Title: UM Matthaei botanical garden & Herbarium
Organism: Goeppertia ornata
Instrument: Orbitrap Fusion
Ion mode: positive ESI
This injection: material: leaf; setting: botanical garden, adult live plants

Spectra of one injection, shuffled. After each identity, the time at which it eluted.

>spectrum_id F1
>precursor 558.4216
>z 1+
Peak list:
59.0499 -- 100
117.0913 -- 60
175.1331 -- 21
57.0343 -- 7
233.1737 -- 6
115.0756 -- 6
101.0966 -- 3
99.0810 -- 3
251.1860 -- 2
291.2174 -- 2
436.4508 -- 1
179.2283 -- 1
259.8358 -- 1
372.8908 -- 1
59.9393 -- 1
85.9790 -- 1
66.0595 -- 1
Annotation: Best structure, with high confidence: PPG (9), CC(O)COC(C)COC(C)COC(C)COC(C)COC(C)COC(C)COC(C)COC(C)CO (C27H56O10, [M+NH4]+). Likely class: Organooxygen compounds. Elutes at 7.1 min.
Ranked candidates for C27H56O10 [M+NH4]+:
PPG (9), CC(O)COC(C)COC(C)COC(C)COC(C)COC(C)COC(C)COC(C)COC(C)CO: 97%
something else: 3%
Peak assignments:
175.1331 C9H19O3+
117.0913 C6H13O2+
115.0756 C6H11O2+
59.0499 C3H7O+
57.0343 C3H5O+

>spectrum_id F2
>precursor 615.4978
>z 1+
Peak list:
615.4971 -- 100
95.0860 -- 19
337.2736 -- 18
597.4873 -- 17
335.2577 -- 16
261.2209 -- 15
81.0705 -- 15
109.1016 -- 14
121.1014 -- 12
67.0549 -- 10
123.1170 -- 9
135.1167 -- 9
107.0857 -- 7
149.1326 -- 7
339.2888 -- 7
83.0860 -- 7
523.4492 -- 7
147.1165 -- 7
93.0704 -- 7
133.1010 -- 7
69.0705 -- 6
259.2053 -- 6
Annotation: Ion formula C39H67O5+; adduct and structure open. Elutes at 8.5 min.
Peak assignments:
615.4971 C39H67O5+ (precursor)
597.4873 C39H65O4+ (H2O lost)
339.2888 C21H39O3+
337.2736 C21H37O3+
335.2577 C21H35O3+
261.2209 C18H29O+
259.2053 C18H27O+
149.1326 C11H17+
147.1165 C11H15+
135.1167 C10H15+
133.1010 C10H13+
123.1170 C9H15+
121.1014 C9H13+
109.1016 C8H13+
107.0857 C8H11+
95.0860 C7H11+
93.0704 C7H9+
83.0860 C6H11+
81.0705 C6H9+
69.0705 C5H9+
67.0549 C5H7+

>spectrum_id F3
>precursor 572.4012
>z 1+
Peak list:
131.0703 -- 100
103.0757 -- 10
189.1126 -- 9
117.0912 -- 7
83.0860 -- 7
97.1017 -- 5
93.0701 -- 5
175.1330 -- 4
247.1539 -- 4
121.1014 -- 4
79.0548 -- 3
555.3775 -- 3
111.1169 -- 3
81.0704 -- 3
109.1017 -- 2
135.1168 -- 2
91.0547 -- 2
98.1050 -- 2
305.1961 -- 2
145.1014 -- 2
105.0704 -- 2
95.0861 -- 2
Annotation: C27H58NO11+; most likely C27H54O11 as [M+NH4]+. No structure assigned. Elutes at 7.2 min.
Ranked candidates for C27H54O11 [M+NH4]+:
CC(O)COC(C)COC(C)COC(C)COC(C)COC(C)COC(C)COC(C)COC(C)C(=O)O (in silico): 12%
CC(O)COC(C)COC(C)COC(C)COC(C)COC(C)COC(C)COC(C)COCCC(=O)O: 5%
CC(O)COC(C)COC(C)COC(C)C(=O)OC(C)COC(C)COC(C)COC(C)COC(C)CO: 5%
something else: 78%
Peak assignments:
189.1126 C9H17O4+
131.0703 C6H11O3+
117.0912 C6H13O2+
103.0757 C5H11O2+
97.1017 C7H13+
93.0701 C7H9+
83.0860 C6H11+

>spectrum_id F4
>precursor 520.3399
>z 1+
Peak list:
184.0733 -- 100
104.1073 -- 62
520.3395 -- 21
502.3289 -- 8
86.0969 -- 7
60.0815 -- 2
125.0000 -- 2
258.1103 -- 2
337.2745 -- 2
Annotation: Level 3: LPC 18:2 | C26H50NO7P | [M+H]+. The chain is known only by its carbons and double bonds. Elutes at 8.0 min.
Peak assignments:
520.3395 C26H51NO7P+ (precursor)
502.3289 C26H49NO6P+ (H2O lost)
184.0733 C5H15NO4P+
104.1073 C5H14NO+
86.0969 C5H12N+

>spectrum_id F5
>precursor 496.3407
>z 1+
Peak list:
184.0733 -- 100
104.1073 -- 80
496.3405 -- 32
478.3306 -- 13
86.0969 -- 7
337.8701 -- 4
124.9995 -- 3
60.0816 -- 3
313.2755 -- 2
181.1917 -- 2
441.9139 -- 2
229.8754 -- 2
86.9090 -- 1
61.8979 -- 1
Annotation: Fragments are those of a lysophosphatidylcholine. Mass fits LPC 16:0, C24H50NO7P, as [M+H]+. Elutes at 6.4 min.
Peak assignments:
496.3405 C24H51NO7P+ (precursor)
478.3306 C24H49NO6P+ (H2O lost)
184.0733 C5H15NO4P+
104.1073 C5H14NO+
86.0969 C5H12N+

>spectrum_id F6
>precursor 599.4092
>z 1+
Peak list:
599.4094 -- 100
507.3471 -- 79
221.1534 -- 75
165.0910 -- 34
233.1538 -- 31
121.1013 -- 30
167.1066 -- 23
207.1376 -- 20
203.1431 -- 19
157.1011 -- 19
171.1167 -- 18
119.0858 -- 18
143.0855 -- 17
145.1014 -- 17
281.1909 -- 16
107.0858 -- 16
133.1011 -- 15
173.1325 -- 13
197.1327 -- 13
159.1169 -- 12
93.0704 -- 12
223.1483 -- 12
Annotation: Ion formula C40H55O4+; adduct and structure open. Elutes at 7.3 min.
Peak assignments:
599.4094 C40H55O4+ (precursor)
507.3471 C33H47O4+ (C7H8 lost)
281.1909 C20H25O+
233.1538 C15H21O2+
223.1483 C17H19+
221.1534 C14H21O2+
207.1376 C13H19O2+
203.1431 C14H19O+
197.1327 C15H17+
173.1325 C13H17+
171.1167 C13H15+
167.1066 C10H15O2+
165.0910 C10H13O2+
159.1169 C12H15+
157.1011 C12H13+
145.1014 C11H13+
143.0855 C11H11+
133.1011 C10H13+
121.1013 C9H13+
119.0858 C9H11+
107.0858 C8H11+
93.0704 C7H9+

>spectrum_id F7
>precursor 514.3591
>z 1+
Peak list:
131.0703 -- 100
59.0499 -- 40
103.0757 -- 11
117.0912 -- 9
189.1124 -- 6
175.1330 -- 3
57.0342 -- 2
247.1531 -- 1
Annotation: C24H52NO10+; most likely C24H48O10 as [M+NH4]+. No structure assigned. Elutes at 6.7 min.
Ranked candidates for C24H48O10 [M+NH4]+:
CC(O)COC(C)COC(C)COC(C)COC(C)COC(C)COC(C)COC(C)C(=O)O (in silico): 16%
CC(O)COC(C)COC(C)COC(C)C(=O)OC(C)COC(C)COC(C)COC(C)CO: 8%
CC(O)COC(C)COC(C)COC(C)COC(C)COC(C)COC(C)COCCC(=O)O: 4%
something else: 72%
Peak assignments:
189.1124 C9H17O4+
131.0703 C6H11O3+
117.0912 C6H13O2+
103.0757 C5H11O2+
59.0499 C3H7O+

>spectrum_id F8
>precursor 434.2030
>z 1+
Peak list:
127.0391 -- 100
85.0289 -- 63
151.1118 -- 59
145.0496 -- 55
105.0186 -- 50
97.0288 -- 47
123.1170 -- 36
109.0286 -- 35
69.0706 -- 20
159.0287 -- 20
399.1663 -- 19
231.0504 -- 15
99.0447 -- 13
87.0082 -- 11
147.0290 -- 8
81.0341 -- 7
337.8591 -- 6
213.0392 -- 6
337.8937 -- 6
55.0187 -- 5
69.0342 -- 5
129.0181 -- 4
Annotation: C19H32NO10+; most likely C19H28O10 as [M+NH4]+. No structure assigned. Elutes at 6.3 min.
Peak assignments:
399.1663 C19H27O9+ (H2O + NH3 lost)
231.0504 C9H11O7+
213.0392 C9H9O6+
159.0287 C6H7O5+
151.1118 C10H15O+
147.0290 C5H7O5+
145.0496 C6H9O4+
129.0181 C5H5O4+
127.0391 C6H7O3+
123.1170 C9H15+
109.0286 C6H5O2+
105.0186 C3H5O4+
99.0447 C5H7O2+
97.0288 C5H5O2+
87.0082 C3H3O3+
85.0289 C4H5O2+
81.0341 C5H5O+
69.0706 C5H9+
69.0342 C4H5O+
55.0187 C3H3O+

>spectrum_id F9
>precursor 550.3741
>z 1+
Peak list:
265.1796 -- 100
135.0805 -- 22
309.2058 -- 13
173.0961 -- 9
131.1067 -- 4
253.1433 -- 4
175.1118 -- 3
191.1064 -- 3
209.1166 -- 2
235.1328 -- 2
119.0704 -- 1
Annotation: Ion formula C31H52NO7+; adduct and structure open. Elutes at 8.3 min.
Peak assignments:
309.2058 C18H29O4+
265.1796 C16H25O3+
253.1433 C14H21O4+
173.0961 C12H13O+
135.0805 C9H11O+
131.1067 C7H15O2+

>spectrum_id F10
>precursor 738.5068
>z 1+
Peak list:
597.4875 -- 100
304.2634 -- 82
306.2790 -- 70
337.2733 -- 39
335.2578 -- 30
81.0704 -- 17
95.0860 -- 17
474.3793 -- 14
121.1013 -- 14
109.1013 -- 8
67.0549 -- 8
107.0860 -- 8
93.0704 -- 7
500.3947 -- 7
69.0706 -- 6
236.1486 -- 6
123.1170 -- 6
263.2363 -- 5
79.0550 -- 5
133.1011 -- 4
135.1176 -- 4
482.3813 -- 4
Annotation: Level 3: PE 36:5 | C41H72NO8P | [M+H]+. Elutes at 7.4 min.
Peak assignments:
337.2733 C21H37O3+
335.2578 C21H35O3+
306.2790 C20H36NO+
304.2634 C20H34NO+
135.1176 C10H15+
133.1011 C10H13+
123.1170 C9H15+
121.1013 C9H13+
109.1013 C8H13+
107.0860 C8H11+
95.0860 C7H11+
93.0704 C7H9+
81.0704 C6H9+
79.0550 C6H7+
69.0706 C5H9+
67.0549 C5H7+

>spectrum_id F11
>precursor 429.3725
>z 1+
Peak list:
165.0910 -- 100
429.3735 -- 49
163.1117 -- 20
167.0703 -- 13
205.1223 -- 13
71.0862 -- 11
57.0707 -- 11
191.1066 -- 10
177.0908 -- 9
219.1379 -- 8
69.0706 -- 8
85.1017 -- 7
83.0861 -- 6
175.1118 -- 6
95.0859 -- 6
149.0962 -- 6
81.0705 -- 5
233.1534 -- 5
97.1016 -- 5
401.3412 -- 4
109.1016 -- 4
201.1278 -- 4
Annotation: Ion formula C29H49O2+; adduct and structure open. Elutes at 8.1 min.
Peak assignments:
429.3735 C29H49O2+ (precursor)
401.3412 C27H45O2+ (C2H4 lost)
233.1534 C15H21O2+
219.1379 C14H19O2+
205.1223 C13H17O2+
191.1066 C12H15O2+
177.0908 C11H13O2+
175.1118 C12H15O+
165.0910 C10H13O2+
163.1117 C11H15O+
149.0962 C10H13O+
97.1016 C7H13+
95.0859 C7H11+
85.1017 C6H13+
83.0861 C6H11+
81.0705 C6H9+
71.0862 C5H11+
69.0706 C5H9+
57.0707 C4H9+

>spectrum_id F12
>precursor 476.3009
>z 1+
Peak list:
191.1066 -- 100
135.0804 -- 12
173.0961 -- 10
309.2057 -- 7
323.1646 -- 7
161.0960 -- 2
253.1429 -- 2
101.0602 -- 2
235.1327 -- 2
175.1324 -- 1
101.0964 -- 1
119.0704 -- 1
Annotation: Ion formula C27H42NO6+; adduct and structure open. Likely class: Benzene and substituted derivatives. Elutes at 8.1 min.
Peak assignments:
309.2057 C18H29O4+
191.1066 C12H15O2+
173.0961 C12H13O+
135.0804 C9H11O+

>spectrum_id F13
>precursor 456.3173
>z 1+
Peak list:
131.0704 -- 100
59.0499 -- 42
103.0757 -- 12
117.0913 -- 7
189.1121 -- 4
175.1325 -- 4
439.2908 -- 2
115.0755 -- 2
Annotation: C21H46NO9+; most likely C21H42O9 as [M+NH4]+. No structure assigned. Elutes at 6.3 min.
Ranked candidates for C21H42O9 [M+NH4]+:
CC(O)COC(C)COC(C)COC(C)COC(C)COC(C)COC(C)C(=O)O (in silico): 15%
CC(O)COC(C)COC(C)COC(C)COC(C)COC(C)COCCC(=O)O: 5%
something else: 80%
Peak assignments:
189.1121 C9H17O4+
131.0704 C6H11O3+
117.0913 C6H13O2+
103.0757 C5H11O2+
59.0499 C3H7O+

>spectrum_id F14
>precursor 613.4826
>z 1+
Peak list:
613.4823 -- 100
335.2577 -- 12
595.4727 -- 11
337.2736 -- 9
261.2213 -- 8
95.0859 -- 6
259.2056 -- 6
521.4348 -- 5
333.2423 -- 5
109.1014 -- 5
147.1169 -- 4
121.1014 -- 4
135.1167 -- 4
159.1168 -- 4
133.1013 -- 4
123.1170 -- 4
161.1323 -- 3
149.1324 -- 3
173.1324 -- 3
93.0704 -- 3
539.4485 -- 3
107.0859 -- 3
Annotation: C39H65O5+; most likely C39H64O5 as [M+H]+. No structure assigned. Elutes at 8.4 min.
Peak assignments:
613.4823 C39H65O5+ (precursor)
595.4727 C39H63O4+ (H2O lost)
539.4485 C36H59O3+ (C3H6O2 lost)
521.4348 C36H57O2+ (C3H8O3 lost)
337.2736 C21H37O3+
335.2577 C21H35O3+
333.2423 C21H33O3+
261.2213 C18H29O+
259.2056 C18H27O+
173.1324 C13H17+
161.1323 C12H17+
159.1168 C12H15+
149.1324 C11H17+
147.1169 C11H15+
135.1167 C10H15+
133.1013 C10H13+
123.1170 C9H15+
121.1014 C9H13+
109.1014 C8H13+
107.0859 C8H11+
95.0859 C7H11+
93.0704 C7H9+

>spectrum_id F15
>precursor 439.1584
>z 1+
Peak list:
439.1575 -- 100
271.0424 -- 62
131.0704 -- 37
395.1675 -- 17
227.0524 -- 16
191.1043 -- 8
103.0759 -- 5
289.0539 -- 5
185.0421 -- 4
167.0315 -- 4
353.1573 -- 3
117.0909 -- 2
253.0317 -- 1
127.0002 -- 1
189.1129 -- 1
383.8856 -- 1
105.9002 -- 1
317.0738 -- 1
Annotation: C19H28NaO10+; most likely C19H28O10 as [M+Na]+. No structure assigned. Elutes at 6.3 min.
Ranked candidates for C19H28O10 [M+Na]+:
CC(C)=CCCC(C)=CC(=O)OC1OC(COC(=O)CC(=O)O)C(O)C(O)C1O (in silico): 10%
something else: 90%
Peak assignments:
439.1575 C19H28NaO10+ (precursor)
395.1675 C18H28NaO8+ (CO2 lost)
353.1573 C16H26NaO7+ (C3H2O3 lost)
289.0539 C9H14NaO9+
271.0424 C9H12NaO8+
227.0524 C8H12NaO6+
191.1043 C10H16NaO2+
185.0421 C6H10NaO5+
167.0315 C6H8NaO4+
131.0704 C6H11O3+
103.0759 C5H11O2+

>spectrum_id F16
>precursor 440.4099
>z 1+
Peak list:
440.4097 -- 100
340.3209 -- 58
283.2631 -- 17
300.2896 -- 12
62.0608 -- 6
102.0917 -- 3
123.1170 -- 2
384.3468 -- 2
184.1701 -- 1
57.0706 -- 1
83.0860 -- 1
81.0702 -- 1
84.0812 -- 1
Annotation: C27H54NO3+; most likely C27H53NO3 as [M+H]+. No structure assigned. Elutes at 7.6 min.
Ranked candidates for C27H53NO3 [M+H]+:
CCCCCCCCCCCCCCCC(=O)OCCN1C(C)(C)CC(O)CC1(C)C (in silico): 20%
something else: 80%
Peak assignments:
440.4097 C27H54NO3+ (precursor)
340.3209 C21H42NO2+
300.2896 C18H38NO2+
283.2631 C18H35O2+
102.0917 C5H12NO+
62.0608 C2H8NO+

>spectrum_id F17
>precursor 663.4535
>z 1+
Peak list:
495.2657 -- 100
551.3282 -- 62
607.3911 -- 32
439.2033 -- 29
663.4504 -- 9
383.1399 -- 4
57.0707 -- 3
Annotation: Putatively Tris(2,4-di-tert-butylphenyl)phosphate (C42H63O4P, [M+H]+): CC(C)(C)c1ccc(OP(=O)(Oc2ccc(C(C)(C)C)cc2C(C)(C)C)Oc2ccc(C(C)(C)C)cc2C(C)(C)C)c(C(C)(C)C)c1. Elutes at 8.4 min.
Peak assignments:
663.4504 C42H64O4P+ (precursor)
607.3911 C38H56O4P+ (C4H8 lost)
551.3282 C34H48O4P+
495.2657 C30H40O4P+
439.2033 C26H32O4P+

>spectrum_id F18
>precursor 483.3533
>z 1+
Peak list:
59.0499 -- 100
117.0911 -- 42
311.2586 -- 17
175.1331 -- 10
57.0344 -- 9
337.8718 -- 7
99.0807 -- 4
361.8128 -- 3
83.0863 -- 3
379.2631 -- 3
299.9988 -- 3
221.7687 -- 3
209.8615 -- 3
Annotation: PPG (8), C24H50O9, [M+H]+, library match (level 2). SMILES CC(O)COC(C)COC(C)COC(C)COC(C)COC(C)COC(C)COC(C)CO. Elutes at 6.6 min.
Peak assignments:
175.1331 C9H19O3+
117.0911 C6H13O2+
99.0807 C6H11O+
59.0499 C3H7O+
57.0344 C3H5O+

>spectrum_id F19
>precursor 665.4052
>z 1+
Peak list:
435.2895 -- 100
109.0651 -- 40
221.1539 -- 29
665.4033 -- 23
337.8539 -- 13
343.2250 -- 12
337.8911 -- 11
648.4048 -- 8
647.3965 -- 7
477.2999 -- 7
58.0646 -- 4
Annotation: Formula only (level 4): C40H56O8, [M+H]+. Elutes at 6.6 min.
Peak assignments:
665.4033 C40H57O8+ (precursor)
647.3965 C40H55O7+ (H2O lost)
477.2999 C31H41O4+
435.2895 C29H39O3+
221.1539 C14H21O2+
109.0651 C7H9O+

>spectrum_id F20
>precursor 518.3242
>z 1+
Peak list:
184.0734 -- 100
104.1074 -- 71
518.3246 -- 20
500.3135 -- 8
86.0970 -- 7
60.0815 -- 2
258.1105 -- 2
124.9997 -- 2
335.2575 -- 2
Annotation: [M+H]+ of LPC 18:3, C26H48NO7P (rule-based lipid annotation). Elutes at 7.6 min.
Peak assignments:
518.3246 C26H49NO7P+ (precursor)
500.3135 C26H47NO6P+ (H2O lost)
184.0734 C5H15NO4P+
104.1074 C5H14NO+
86.0970 C5H12N+
